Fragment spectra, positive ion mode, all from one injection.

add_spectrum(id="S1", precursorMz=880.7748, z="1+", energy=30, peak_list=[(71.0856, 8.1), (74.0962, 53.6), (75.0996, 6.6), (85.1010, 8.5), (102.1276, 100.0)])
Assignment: Ion formula C57H102NO5+; adduct and structure open. This ion alone may not settle the call. Confidence 0.93. RT 25.6 min.
Fragment ions: 71.0856 = C5H11+; 74.0962 = C4H12N+; 85.1010 = C6H13+; 102.1276 = C6H16N+

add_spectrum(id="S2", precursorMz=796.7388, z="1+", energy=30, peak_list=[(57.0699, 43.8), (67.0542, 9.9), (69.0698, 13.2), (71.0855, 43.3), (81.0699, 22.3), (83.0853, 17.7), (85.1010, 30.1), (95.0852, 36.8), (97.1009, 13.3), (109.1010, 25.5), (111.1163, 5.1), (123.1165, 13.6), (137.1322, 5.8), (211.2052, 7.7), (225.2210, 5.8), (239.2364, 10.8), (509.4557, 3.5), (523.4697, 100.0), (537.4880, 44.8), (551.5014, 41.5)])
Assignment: [M+NH4]+ of TG 46:0, C49H94O6 (rule-based lipid annotation). RT 25.6 min.
Fragment ions: 57.0699 = C4H9+; 67.0542 = C5H7+; 69.0698 = C5H9+; 71.0855 = C5H11+; 81.0699 = C6H9+; 83.0853 = C6H11+; 85.1010 = C6H13+; 95.0852 = C7H11+; 97.1009 = C7H13+; 109.1010 = C8H13+; 111.1163 = C8H15+; 123.1165 = C9H15+; 137.1322 = C10H17+; 211.2052 = C14H27O+; 225.2210 = C15H29O+; 239.2364 = C16H31O+; 523.4697 = C33H63O4+; 537.4880 = C34H65O4+; 551.5014 = C35H67O4+

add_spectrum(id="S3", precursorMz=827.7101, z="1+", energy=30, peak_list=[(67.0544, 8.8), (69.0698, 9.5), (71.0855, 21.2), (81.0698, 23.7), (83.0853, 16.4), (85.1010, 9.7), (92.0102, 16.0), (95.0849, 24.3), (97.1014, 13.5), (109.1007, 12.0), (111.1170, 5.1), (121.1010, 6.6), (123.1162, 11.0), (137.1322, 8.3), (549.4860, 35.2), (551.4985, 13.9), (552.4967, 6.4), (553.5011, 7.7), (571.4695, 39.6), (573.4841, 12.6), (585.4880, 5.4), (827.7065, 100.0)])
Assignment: Likely formula C51H96O6 ([M+Na]+, ion C51H96NaO6+). Confidence 0.91. RT 25.6 min.
Fragment ions: 67.0544 = C5H7+; 69.0698 = C5H9+; 71.0855 = C5H11+; 81.0698 = C6H9+; 83.0853 = C6H11+; 85.1010 = C6H13+; 95.0849 = C7H11+; 97.1014 = C7H13+; 109.1007 = C8H13+; 111.1170 = C8H15+; 121.1010 = C9H13+; 123.1162 = C9H15+; 137.1322 = C10H17+; 549.4860 = C35H65O4+; 551.4985 = C33H68NaO4+; 571.4695 = C35H64NaO4+; 573.4841 = C35H66NaO4+; 827.7065 = C51H96NaO6+ precursor

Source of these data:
Source: Mus musculus
MS platform: Thermo Q Exactive Orbitrap
Material: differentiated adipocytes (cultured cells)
Time: 96 h
Genotype: wild type
Strain: 3T3-L1
Treatment: odd-chain fatty acid mix (FA 15:0, FA 17:0)
Dose: 100 uM
Title: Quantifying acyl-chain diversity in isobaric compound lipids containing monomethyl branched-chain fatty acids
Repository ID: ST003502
